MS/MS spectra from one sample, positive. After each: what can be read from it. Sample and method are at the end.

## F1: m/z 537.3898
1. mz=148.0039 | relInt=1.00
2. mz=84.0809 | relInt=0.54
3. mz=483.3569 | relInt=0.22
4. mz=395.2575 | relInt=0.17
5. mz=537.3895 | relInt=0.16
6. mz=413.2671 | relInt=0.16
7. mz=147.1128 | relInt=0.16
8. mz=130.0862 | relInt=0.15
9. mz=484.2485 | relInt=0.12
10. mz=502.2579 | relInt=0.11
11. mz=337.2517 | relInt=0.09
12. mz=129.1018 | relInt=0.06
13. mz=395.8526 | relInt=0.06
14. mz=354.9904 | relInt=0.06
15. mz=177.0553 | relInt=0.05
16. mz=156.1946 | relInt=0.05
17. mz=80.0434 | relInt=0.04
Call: Ion C30H53N2O6+, likely [M+H]+ of C30H52N2O6; structure open. Class: Steroids and steroid derivatives. (p = 0.92). RT = 4.1 min.
Peak assignments: 537.3895 C30H53N2O6+ precursor | 483.3569 C30H47N2O3+ | 177.0553 C10H9O3+ | 147.1128 C6H15N2O2+ | 130.0862 C6H12NO2+ | 129.1018 C6H13N2O+ | 84.0809 C5H10N+

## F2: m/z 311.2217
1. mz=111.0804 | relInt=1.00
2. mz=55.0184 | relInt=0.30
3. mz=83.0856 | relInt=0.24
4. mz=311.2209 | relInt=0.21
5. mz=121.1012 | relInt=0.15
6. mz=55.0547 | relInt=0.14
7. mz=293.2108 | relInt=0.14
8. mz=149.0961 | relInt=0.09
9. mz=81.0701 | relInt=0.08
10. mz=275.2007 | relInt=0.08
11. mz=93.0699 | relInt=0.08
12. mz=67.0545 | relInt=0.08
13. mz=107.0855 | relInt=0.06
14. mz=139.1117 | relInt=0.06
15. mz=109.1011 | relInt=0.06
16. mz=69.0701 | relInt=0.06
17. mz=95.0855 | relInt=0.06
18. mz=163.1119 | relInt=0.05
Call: The ion is C18H31O4+. (p = 0.99). RT = 4.2 min.
Peak assignments: 311.2209 C18H31O4+ precursor | 293.2108 C18H29O3+ | 275.2007 C18H27O2+ | 163.1119 C11H15O+ | 149.0961 C10H13O+ | 139.1117 C9H15O+ | 111.0804 C7H11O+ | 109.1011 C8H13+ | 107.0855 C8H11+ | 95.0855 C7H11+ | 93.0699 C7H9+ | 83.0856 C6H11+ | 81.0701 C6H9+ | 69.0701 C5H9+ | 67.0545 C5H7+ | 55.0547 C4H7+ | 55.0184 C3H3O+

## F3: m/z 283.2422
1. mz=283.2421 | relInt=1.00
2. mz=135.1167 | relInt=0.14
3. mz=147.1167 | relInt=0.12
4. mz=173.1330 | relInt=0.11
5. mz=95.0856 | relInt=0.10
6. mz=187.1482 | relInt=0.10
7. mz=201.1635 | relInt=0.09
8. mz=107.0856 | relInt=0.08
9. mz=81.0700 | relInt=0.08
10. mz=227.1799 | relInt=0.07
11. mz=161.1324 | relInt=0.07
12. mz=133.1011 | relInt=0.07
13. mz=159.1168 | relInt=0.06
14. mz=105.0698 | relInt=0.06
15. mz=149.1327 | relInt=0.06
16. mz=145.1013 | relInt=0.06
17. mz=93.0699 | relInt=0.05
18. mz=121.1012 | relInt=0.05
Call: Precursor ion composition C21H31+; no structure assigned. RT = 4.2 min.
Peak assignments: 283.2421 C21H31+ precursor | 227.1799 C17H23+ | 201.1635 C15H21+ | 187.1482 C14H19+ | 173.1330 C13H17+ | 161.1324 C12H17+ | 159.1168 C12H15+ | 149.1327 C11H17+ | 147.1167 C11H15+ | 145.1013 C11H13+ | 107.0856 C8H11+ | 105.0698 C8H9+ | 95.0856 C7H11+ | 93.0699 C7H9+ | 81.0700 C6H9+

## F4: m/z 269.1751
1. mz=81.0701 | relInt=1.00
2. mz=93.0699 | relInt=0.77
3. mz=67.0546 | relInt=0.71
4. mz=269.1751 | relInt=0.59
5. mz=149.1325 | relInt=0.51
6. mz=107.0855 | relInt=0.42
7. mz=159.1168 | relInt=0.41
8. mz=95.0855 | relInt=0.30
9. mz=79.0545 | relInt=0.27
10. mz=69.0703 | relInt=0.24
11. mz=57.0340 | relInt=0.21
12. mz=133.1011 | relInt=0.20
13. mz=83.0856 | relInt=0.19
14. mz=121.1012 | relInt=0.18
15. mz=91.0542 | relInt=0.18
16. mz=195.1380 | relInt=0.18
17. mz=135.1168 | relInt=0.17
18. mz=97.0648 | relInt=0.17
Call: The ion is C15H25O4+. (p = 1.00). RT = 4.2 min.
Peak assignments: 269.1751 C15H25O4+ precursor | 195.1380 C12H19O2+ | 159.1168 C12H15+ | 149.1325 C11H17+ | 107.0855 C8H11+ | 97.0648 C6H9O+ | 95.0855 C7H11+ | 93.0699 C7H9+ | 91.0542 C7H7+ | 83.0856 C6H11+ | 81.0701 C6H9+ | 79.0545 C6H7+ | 69.0703 C5H9+ | 67.0546 C5H7+ | 57.0340 C3H5O+

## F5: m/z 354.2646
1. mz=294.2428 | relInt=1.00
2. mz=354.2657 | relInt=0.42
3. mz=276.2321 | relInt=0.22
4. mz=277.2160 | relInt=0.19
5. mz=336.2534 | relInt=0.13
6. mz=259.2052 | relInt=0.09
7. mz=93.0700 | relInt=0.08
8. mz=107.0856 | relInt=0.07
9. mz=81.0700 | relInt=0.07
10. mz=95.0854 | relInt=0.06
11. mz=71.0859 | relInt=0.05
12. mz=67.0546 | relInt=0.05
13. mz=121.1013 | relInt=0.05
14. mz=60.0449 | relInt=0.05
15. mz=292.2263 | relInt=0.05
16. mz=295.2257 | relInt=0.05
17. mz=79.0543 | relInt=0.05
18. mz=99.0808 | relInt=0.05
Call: The ion is C20H36NO4+. (p = 1.00). RT = 4.2 min.
Peak assignments: 354.2657 C20H36NO4+ precursor | 336.2534 C20H34NO3+ | 294.2428 C18H32NO2+ | 292.2263 C18H30NO2+ | 277.2160 C18H29O2+ | 276.2321 C18H30NO+ | 259.2052 C18H27O+ | 107.0856 C8H11+ | 99.0808 C6H11O+ | 95.0854 C7H11+ | 93.0700 C7H9+ | 81.0700 C6H9+ | 79.0543 C6H7+ | 71.0859 C5H11+ | 67.0546 C5H7+ | 60.0449 C2H6NO+

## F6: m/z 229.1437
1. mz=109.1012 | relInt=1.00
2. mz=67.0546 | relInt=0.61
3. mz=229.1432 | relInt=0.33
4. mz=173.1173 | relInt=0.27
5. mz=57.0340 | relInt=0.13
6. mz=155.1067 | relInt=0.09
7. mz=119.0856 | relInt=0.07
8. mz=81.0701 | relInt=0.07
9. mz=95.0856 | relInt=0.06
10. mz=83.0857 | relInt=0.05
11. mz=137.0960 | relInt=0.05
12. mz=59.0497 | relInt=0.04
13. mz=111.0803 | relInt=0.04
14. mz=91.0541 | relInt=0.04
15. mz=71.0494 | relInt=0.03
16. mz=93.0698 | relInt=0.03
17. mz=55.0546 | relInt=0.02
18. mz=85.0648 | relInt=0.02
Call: Ion C12H21O4+, likely [M+H]+ of C12H20O4; structure open. (p = 0.96). RT = 4.2 min.
Peak assignments: 229.1432 C12H21O4+ precursor | 173.1173 C9H17O3+ | 155.1067 C9H15O2+ | 137.0960 C9H13O+ | 119.0856 C9H11+ | 109.1012 C8H13+ | 95.0856 C7H11+ | 83.0857 C6H11+ | 81.0701 C6H9+ | 67.0546 C5H7+ | 59.0497 C3H7O+ | 57.0340 C3H5O+

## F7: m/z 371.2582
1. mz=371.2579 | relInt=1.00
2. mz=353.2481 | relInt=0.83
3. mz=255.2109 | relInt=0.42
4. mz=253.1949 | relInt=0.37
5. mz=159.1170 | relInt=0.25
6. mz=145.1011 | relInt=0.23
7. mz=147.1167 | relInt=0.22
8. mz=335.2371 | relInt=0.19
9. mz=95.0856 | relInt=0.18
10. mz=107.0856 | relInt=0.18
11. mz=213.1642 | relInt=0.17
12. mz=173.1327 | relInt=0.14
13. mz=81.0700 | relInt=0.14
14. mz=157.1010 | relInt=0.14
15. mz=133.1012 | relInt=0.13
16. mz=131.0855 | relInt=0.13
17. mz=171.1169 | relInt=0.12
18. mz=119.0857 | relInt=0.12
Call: The ion is C24H35O3+. Class: Steroids and steroid derivatives. (p = 1.00). RT = 4.2 min.
Peak assignments: 371.2579 C24H35O3+ precursor | 353.2481 C24H33O2+ | 335.2371 C24H31O+ | 255.2109 C19H27+ | 253.1949 C19H25+ | 213.1642 C16H21+ | 173.1327 C13H17+ | 171.1169 C13H15+ | 159.1170 C12H15+ | 157.1010 C12H13+ | 147.1167 C11H15+ | 145.1011 C11H13+ | 131.0855 C10H11+ | 119.0857 C9H11+ | 107.0856 C8H11+ | 95.0856 C7H11+ | 81.0700 C6H9+

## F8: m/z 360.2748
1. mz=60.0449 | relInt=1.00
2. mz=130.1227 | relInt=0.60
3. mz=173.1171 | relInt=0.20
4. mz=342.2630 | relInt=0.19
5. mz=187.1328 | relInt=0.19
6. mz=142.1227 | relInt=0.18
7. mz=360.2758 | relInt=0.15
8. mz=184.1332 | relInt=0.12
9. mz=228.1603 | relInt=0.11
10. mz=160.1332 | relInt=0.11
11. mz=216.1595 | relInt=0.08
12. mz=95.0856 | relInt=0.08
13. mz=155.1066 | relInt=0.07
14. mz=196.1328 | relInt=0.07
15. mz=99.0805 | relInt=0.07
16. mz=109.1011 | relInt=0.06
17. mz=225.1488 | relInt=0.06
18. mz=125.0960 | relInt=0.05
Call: Ion C19H38NO5+, likely [M+H]+ of C19H37NO5; structure open. (p = 0.87). RT = 4.2 min.
Peak assignments: 360.2758 C19H38NO5+ precursor | 342.2630 C19H36NO4+ | 228.1603 C12H22NO3+ | 216.1595 C11H22NO3+ | 196.1328 C11H18NO2+ | 187.1328 C10H19O3+ | 184.1332 C10H18NO2+ | 173.1171 C9H17O3+ | 160.1332 C8H18NO2+ | 155.1066 C9H15O2+ | 142.1227 C8H16NO+ | 130.1227 C7H16NO+ | 125.0960 C8H13O+ | 109.1011 C8H13+ | 99.0805 C6H11O+ | 95.0856 C7H11+ | 60.0449 C2H6NO+

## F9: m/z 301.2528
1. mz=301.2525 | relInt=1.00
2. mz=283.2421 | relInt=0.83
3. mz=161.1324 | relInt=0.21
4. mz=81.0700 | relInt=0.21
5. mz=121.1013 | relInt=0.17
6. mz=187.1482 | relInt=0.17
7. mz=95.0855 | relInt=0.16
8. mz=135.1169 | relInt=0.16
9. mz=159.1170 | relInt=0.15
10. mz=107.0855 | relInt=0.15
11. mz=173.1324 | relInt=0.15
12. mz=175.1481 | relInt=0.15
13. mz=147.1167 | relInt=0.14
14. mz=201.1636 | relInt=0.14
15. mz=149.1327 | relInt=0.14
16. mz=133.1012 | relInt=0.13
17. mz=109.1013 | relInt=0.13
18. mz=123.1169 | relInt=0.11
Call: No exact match. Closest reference: Androsterone, CC12CCC3C(CCC4CC(O)CCC43C)C1CCC2=O ([M+H-H2O]+ 273.2213), shifted by +28.0313 (+C2H4). Ion formula C21H33O+. Treat the relationship as a lead only. RT = 4.2 min.
Peak assignments: 301.2525 C21H33O+ precursor | 283.2421 C21H31+ | 201.1636 C15H21+ | 187.1482 C14H19+ | 175.1481 C13H19+ | 173.1324 C13H17+ | 161.1324 C12H17+ | 159.1170 C12H15+ | 149.1327 C11H17+ | 147.1167 C11H15+ | 123.1169 C9H15+ | 109.1013 C8H13+ | 107.0855 C8H11+ | 95.0855 C7H11+ | 81.0700 C6H9+

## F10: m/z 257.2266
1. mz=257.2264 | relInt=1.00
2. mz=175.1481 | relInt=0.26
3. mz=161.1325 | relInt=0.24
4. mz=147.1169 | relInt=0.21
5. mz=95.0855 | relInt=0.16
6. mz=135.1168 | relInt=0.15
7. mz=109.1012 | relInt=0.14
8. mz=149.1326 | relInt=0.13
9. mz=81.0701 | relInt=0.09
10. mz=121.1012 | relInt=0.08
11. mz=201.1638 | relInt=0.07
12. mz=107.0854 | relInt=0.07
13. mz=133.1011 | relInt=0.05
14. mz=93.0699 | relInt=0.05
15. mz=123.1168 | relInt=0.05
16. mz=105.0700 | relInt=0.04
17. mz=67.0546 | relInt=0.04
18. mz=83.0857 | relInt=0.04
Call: The ion is C19H29+. Class: Steroids and steroid derivatives. (p = 1.00). RT = 4.2 min.
Peak assignments: 257.2264 C19H29+ precursor | 201.1638 C15H21+ | 175.1481 C13H19+ | 161.1325 C12H17+ | 149.1326 C11H17+ | 147.1169 C11H15+ | 123.1168 C9H15+ | 109.1012 C8H13+ | 107.0854 C8H11+ | 105.0700 C8H9+ | 95.0855 C7H11+ | 93.0699 C7H9+ | 83.0857 C6H11+ | 81.0701 C6H9+ | 67.0546 C5H7+

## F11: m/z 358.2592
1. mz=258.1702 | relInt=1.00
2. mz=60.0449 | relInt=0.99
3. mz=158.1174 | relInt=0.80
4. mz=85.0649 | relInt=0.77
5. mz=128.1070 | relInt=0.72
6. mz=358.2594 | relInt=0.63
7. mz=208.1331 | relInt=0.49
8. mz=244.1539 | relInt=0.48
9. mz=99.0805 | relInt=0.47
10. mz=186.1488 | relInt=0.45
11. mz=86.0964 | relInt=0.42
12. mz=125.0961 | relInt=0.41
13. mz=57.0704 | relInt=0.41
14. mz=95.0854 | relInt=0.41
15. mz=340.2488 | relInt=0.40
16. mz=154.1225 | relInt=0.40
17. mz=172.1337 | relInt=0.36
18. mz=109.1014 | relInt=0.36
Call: Ion formula probably C19H36NO5+. (p = 0.53). RT = 4.3 min.
Peak assignments: 358.2594 C19H36NO5+ precursor | 340.2488 C19H34NO4+ | 258.1702 C13H24NO4+ | 244.1539 C12H22NO4+ | 186.1488 C10H20NO2+ | 172.1337 C9H18NO2+ | 158.1174 C8H16NO2+ | 154.1225 C9H16NO+ | 128.1070 C7H14NO+ | 125.0961 C8H13O+ | 109.1014 C8H13+ | 99.0805 C6H11O+ | 95.0854 C7H11+ | 86.0964 C5H12N+ | 85.0649 C5H9O+ | 60.0449 C2H6NO+ | 57.0704 C4H9+

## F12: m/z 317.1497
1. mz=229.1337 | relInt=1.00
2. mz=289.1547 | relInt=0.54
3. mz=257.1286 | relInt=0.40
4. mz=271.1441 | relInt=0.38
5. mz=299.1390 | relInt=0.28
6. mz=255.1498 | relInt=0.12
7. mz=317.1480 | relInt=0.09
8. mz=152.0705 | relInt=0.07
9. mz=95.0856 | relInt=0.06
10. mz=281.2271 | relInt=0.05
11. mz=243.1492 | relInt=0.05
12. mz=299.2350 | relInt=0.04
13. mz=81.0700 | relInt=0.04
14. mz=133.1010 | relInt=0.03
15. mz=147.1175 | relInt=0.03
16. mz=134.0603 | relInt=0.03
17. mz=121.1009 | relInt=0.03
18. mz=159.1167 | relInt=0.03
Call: Ion C17H21N2O4+, likely [M+H]+ of C17H20N2O4; structure open. Class: Tetrapyrroles and derivatives. (p = 0.84). RT = 4.3 min.
Peak assignments: 317.1480 C17H21N2O4+ precursor | 299.1390 C17H19N2O3+ | 289.1547 C16H21N2O3+ | 271.1441 C16H19N2O2+ | 257.1286 C15H17N2O2+ | 255.1498 C16H19N2O+ | 243.1492 C15H19N2O+ | 229.1337 C14H17N2O+ | 152.0705 C8H10NO2+ | 95.0856 C7H11+
Candidates for C17H20N2O4 [M+H]+, with the chance of each: CCC1=C(C)C(=O)NC1=Cc1[nH]c(C=O)c(CCC(=O)O)c1C (in silico) (0.11) | CCC1=C(C)C(=Cc2[nH]c(C=O)c(CCC(=O)O)c2C)NC1=O (in silico) (0.05) | none of these (0.84)

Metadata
Source given for the study: environmental samples
Acquired on: Q Exactive
This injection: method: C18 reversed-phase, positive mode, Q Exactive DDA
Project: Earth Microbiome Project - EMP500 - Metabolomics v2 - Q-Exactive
